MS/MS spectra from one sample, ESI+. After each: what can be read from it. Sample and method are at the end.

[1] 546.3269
55.055 25 C4H7+
57.034 43 C3H5O+
67.055 40 C5H7+
79.055 42 C6H7+
81.034 32 C5H5O+
81.070 43 C6H9+
91.055 54 C7H7+
93.070 49 C7H9+
95.049 19 C6H7O+
95.086 25 C7H11+
105.070 37 C8H9+
107.086 24 C8H11+
119.086 35 C9H11+
131.085 27 C10H11+
133.101 19 C10H13+
145.101 18 C11H13+
219.174 80 C15H23O+
349.237 100 C21H33O4+
ID: C27H48NO10+; most likely C27H44O10 as [M+NH4]+. No structure assigned. Likely class: Fatty Acyls. (p = 0.97). Energy setting: 27.5.

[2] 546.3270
67.055 72 C5H7+
79.055 56 C6H7+
81.034 83 C5H5O+
81.070 67 C6H9+
83.050 70 C5H7O+
91.055 56 C7H7+
93.070 75 C7H9+
95.049 42 C6H7O+
111.044 100 C6H7O2+
111.081 52 C7H11O+
153.127 46 C10H17O+
163.111 58 C11H15O+
181.122 57 C11H17O2+
227.127 45 C12H19O4+
283.154 74 C15H23O5+
285.169 52
349.237 52 C21H33O4+
511.288 61
ID: C27H48NO10+; most likely C27H44O10 as [M+NH4]+. No structure assigned. (p = 0.91). Energy setting: 27.5.

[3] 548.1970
69.034 54 C4H5O+
85.029 42 C4H5O2+
95.013 9 C5H3O2+
95.049 10 C6H7O+
97.029 15 C5H5O2+
107.049 11 C7H7O+
123.044 20 C7H7O2+
140.047 19 C7H8O3+•
147.044 9 C9H7O2+
155.070 32 C8H11O3+
163.075 12 C10H11O2+
167.070 77 C9H11O3+
179.069 9
180.076 11
194.093 78 C11H14O3+•
195.101 8
215.055 10 C9H11O6+
369.117 100 C17H21O9+
ID: C23H34NO14+; most likely C23H30O14 as [M+NH4]+. No structure assigned. (p = 0.99). Energy setting: 27.5.

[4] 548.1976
69.034 58 C4H5O+
85.029 41 C4H5O2+
95.013 10 C5H3O2+
95.050 14 C6H7O+
97.029 15 C5H5O2+
107.049 12 C7H7O+
123.044 21 C7H7O2+
125.060 10 C7H9O2+
140.047 17 C7H8O3+•
155.070 34 C8H11O3+
163.075 14 C10H11O2+
167.070 86 C9H11O3+
179.070 10 C10H11O3+
180.076 10
194.094 77 C11H14O3+•
195.101 13 C11H15O3+
215.055 9 C9H11O6+
369.117 100 C17H21O9+
ID: C23H34NO14+; most likely C23H30O14 as [M+NH4]+. No structure assigned. (p = 0.99). Energy setting: 27.5.

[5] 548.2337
69.034 9 C4H5O+
79.055 5 C6H7+
81.034 14 C5H5O+
85.029 12 C4H5O2+
95.049 5 C6H7O+
97.029 9 C5H5O2+
105.034 100 C7H5O+
109.029 9 C6H5O2+
123.044 11 C7H7O2+
127.039 6 C6H7O3+
249.075 18 C13H13O5+
267.086 23 C13H15O6+
ID: C24H38NO13+; most likely C24H34O13 as [M+NH4]+. No structure assigned. (p = 0.99). Energy setting: 27.5.

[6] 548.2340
69.034 8 C4H5O+
79.055 5 C6H7+
81.034 15 C5H5O+
85.029 12 C4H5O2+
95.050 6 C6H7O+
97.029 10 C5H5O2+
105.034 100 C7H5O+
109.029 9 C6H5O2+
119.086 4 C9H11+
123.044 11 C7H7O2+
127.039 7 C6H7O3+
133.101 5 C10H13+
175.148 5 C13H19+
249.075 21 C13H13O5+
267.086 23 C13H15O6+
351.180 5 C19H27O6+
ID: C24H38NO13+; most likely C24H34O13 as [M+NH4]+. No structure assigned. (p = 0.99). Energy setting: 27.5.

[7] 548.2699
69.034 26 C4H5O+
69.071 26 C5H9+
83.050 19 C5H7O+
85.029 35 C4H5O2+
93.070 15 C7H9+
95.086 31 C7H11+
105.034 23 C7H5O+
105.070 26 C8H9+
107.086 22 C8H11+
119.086 64 C9H11+
121.101 31 C9H13+
133.101 100 C10H13+
147.117 31 C11H15+
175.148 79 C13H19+
215.055 15 C9H11O6+
229.070 16 C10H13O6+
271.117 24 C13H19O6+
351.180 88 C19H27O6+
ID: C25H42NO12+; most likely C25H38O12 as [M+NH4]+. No structure assigned. (p = 0.94). Energy setting: 27.5.

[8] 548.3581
67.055 55 C5H7+
69.034 20 C4H5O+
79.055 39 C6H7+
81.034 36 C5H5O+
81.070 51 C6H9+
91.055 100 C7H7+
92.092 25
93.070 49 C7H9+
95.086 36 C7H11+
97.029 18 C5H5O2+
105.070 27 C8H9+
107.086 23 C8H11+
117.070 21 C9H9+
119.086 28 C9H11+
121.101 23 C9H13+
129.070 17 C10H9+
131.085 21 C10H11+
143.085 18 C11H11+
ID: Ion formula C31H50NO7+; adduct and structure open. (p = 0.97). Energy setting: 27.5.

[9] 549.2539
67.055 8 C5H7+
69.034 7 C4H5O+
85.029 17 C4H5O2+
91.054 6 C7H7+
93.070 6 C7H9+
95.086 7 C7H11+
105.070 9 C8H9+
107.086 12 C8H11+
109.065 17 C7H9O+
109.101 16 C8H13+
119.085 13 C9H11+
123.080 11 C8H11O+
137.096 100 C9H13O+
149.096 6 C10H13O+
161.132 6 C12H17+
189.127 5 C13H17O+
207.138 26 C13H19O2+
225.148 5 C13H21O3+
ID: Ion formula C25H41O13+; adduct and structure open. (p = 1.00). Energy setting: 27.5.

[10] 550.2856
69.034 64 C4H5O+
85.029 40 C4H5O2+
95.086 11 C7H11+
97.029 11 C5H5O2+
107.086 18 C8H11+
109.065 7 C7H9O+
121.101 13 C9H13+
125.096 27 C8H13O+
131.085 7
133.101 8 C10H13+
135.080 15 C9H11O+
135.117 7 C10H15+
145.050 8 C6H9O4+
149.096 8 C10H13O+
153.091 9 C9H13O2+
173.132 27 C13H17+
191.143 73 C13H19O+
209.153 100 C13H21O2+
ID: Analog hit: a known compound | CC(C=CC1(O)C(C)CC(=O)CC1(C)C)OC1OC(COC2OCC(O)C(O)C2O)C(O)C(O)C1O | [M+NH4]+ | delta +12.0000 | +C. So [M+NH4]+ of C25H40O12. The formula is firmer than the structure. Energy setting: 27.5.

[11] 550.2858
69.034 43 C4H5O+
81.070 38 C6H9+
83.050 36 C5H7O+
85.029 100 C4H5O2+
93.070 30 C7H9+
95.086 30 C7H11+
97.029 41 C5H5O2+
105.034 28 C7H5O+
105.070 35 C8H9+
107.086 40 C8H11+
109.101 36 C8H13+
119.086 29 C9H11+
127.039 29 C6H7O3+
135.080 34 C9H11O+
147.044 40 C9H7O2+
191.143 62 C13H19O+
335.221 72 C20H31O4+
533.258 95 C25H41O12+
ID: Ion formula C25H44NO12+; adduct and structure open. (p = 1.00). Energy setting: 27.5.

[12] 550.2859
69.034 22 C4H5O+
69.071 13 C5H9+
81.070 14 C6H9+
85.029 96 C4H5O2+
97.029 28 C5H5O2+
105.070 43 C8H9+
107.086 15 C8H11+
119.086 36 C9H11+
121.101 20 C9H13+
127.039 19 C6H7O3+
131.085 31 C10H11+
133.101 30 C10H13+
145.049 19 C6H9O4+
145.101 16 C11H13+
147.117 100 C11H15+
173.132 57 C13H17+
175.148 29 C13H19+
191.143 51 C13H19O+
ID: C25H44NO12+; most likely C25H40O12 as [M+NH4]+. No structure assigned. (p = 0.99). Energy setting: 27.5.

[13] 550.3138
60.082 9 C3H10N+
86.097 41 C5H12N+
104.108 6 C5H14NO+
125.000 32 C2H6O4P+
184.073 100 C5H15NO4P+
550.316 9 C26H49NO9P+ (precursor)
ID: Ion formula C26H49NO9P+; adduct and structure open. Likely class: Glycerophospholipids. (p = 0.93). Energy setting: 27.5.

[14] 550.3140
60.082 9 C3H10N+
86.097 46 C5H12N+
104.107 6 C5H14NO+
125.000 34 C2H6O4P+
184.073 100 C5H15NO4P+
550.314 10 C26H49NO9P+ (precursor)
ID: Ion formula C26H49NO9P+; adduct and structure open. Likely class: Glycerophospholipids. (p = 0.93). Energy setting: 27.5.

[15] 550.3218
67.055 23 C5H7+
69.034 27 C4H5O+
81.070 37 C6H9+
85.029 35 C4H5O2+
93.070 27 C7H9+
95.086 48 C7H11+
105.070 71 C8H9+
107.086 32 C8H11+
109.065 33 C7H9O+
109.101 49 C8H13+
119.085 79 C9H11+
121.101 27 C9H13+
123.117 50 C9H15+
133.101 47 C10H13+
147.117 70 C11H15+
191.142 23 C13H19O+
203.179 100 C15H23+
209.153 25 C13H21O2+
ID: C26H48NO11+; most likely C26H44O11 as [M+NH4]+. No structure assigned. Likely class: Prenol lipids. (p = 0.94). Energy setting: 27.5.

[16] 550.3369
93.070 43 C7H9+
95.086 61 C7H11+
104.107 60
105.070 56 C8H9+
107.086 65 C8H11+
119.086 100 C9H11+
121.101 55 C9H13+
133.101 51 C10H13+
145.101 63 C11H13+
159.117 45 C12H15+
183.065 43 C9H11O4+
184.073 55 C9H12O4+•
187.148 86 C14H19+
189.163 45 C14H21+
441.299 58 C28H41O4+
469.293 48
487.305 56 C29H43O6+
515.300 92 C30H43O7+
ID: Level 4: C30H48NO8+. Energy setting: 27.5.

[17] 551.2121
71.050 6 C4H7O+
79.055 13 C6H7+
85.029 11 C4H5O2+
91.055 7 C7H7+
99.044 16 C5H7O2+
103.054 27 C8H7+
105.070 100 C8H9+
107.086 6 C8H11+
115.054 20 C9H7+
118.041 12 C8H6O+•
131.049 17 C9H7O+
133.065 83 C9H9O+
148.052 9
161.059 90 C10H9O2+
163.075 16 C10H11O2+
191.070 50 C11H11O3+
193.086 29 C11H13O3+
227.164 10 C13H23O3+
ID: Ion formula C27H35O12+; adduct and structure open. (p = 1.00). Energy setting: 27.5.

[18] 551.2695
81.070 19 C6H9+
85.029 19 C4H5O2+
93.070 25 C7H9+
95.086 24 C7H11+
107.086 54 C8H11+
109.101 18 C8H13+
119.086 18 C9H11+
121.065 20 C8H9O+
121.101 38 C9H13+
123.080 20 C8H11O+
133.101 23 C10H13+
149.096 76 C10H13O+
149.132 20 C11H17+
151.112 25 C10H15O+
163.148 22 C12H19+
173.132 22 C13H17+
191.143 47 C13H19O+
209.153 100 C13H21O2+
ID: Ion formula C25H43O13+; adduct and structure open. (p = 0.99). Energy setting: 27.5.

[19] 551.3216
81.070 16 C6H9+
93.070 13 C7H9+
105.070 26 C8H9+
107.086 15 C8H11+
119.085 23 C9H11+
131.085 25 C10H11+
133.101 18 C10H13+
137.096 14 C9H13O+
143.085 14 C11H11+
145.101 20 C11H13+
171.116 48 C13H15+
173.132 38 C13H17+
189.127 57 C13H17O+
191.143 13 C13H19O+
201.127 14 C14H17O+
209.153 17 C13H21O2+
219.138 30 C14H19O2+
487.305 100 C29H43O6+
ID: Ion formula probably C30H47O9+. (p = 0.83). Energy setting: 27.5.

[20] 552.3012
69.071 9 C5H9+
85.029 8 C4H5O2+
95.086 9 C7H11+
105.034 22 C7H5O+
105.070 9 C8H9+
107.086 5 C8H11+
109.101 9 C8H13+
119.086 44 C9H11+
133.101 42 C10H13+
147.117 8 C11H15+
175.148 100 C13H19+
193.158 13 C13H21O+
267.086 7 C13H15O6+
ID: C25H46NO12+; most likely C25H42O12 as [M+NH4]+. No structure assigned. Likely class: Prenol lipids. (p = 0.96). Energy setting: 27.5.
Structure candidates for C25H42O12 [M+NH4]+, most likely first: CC1=C(C=CC(C)OC2OC(CO)C(O)C(O)C2O)C(C)(C)CC(OC2OC(CO)C(O)C(O)C2O)C1 0.17; 3-hydroxy-beta-ionol 3-[glucosyl-(1->6)-glucoside], CC1=C(C=CC(C)O)C(C)(C)CC(OC2OC(COC3OC(CO)C(O)C(O)C3O)C(O)C(O)C2O)C1 0.09; other 0.74

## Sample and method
Source given for the study: Prunus persica
Acquired on: Q Exactive
Title: Reference metabolome of Prunus persica, several tissues, redundant spectra removed
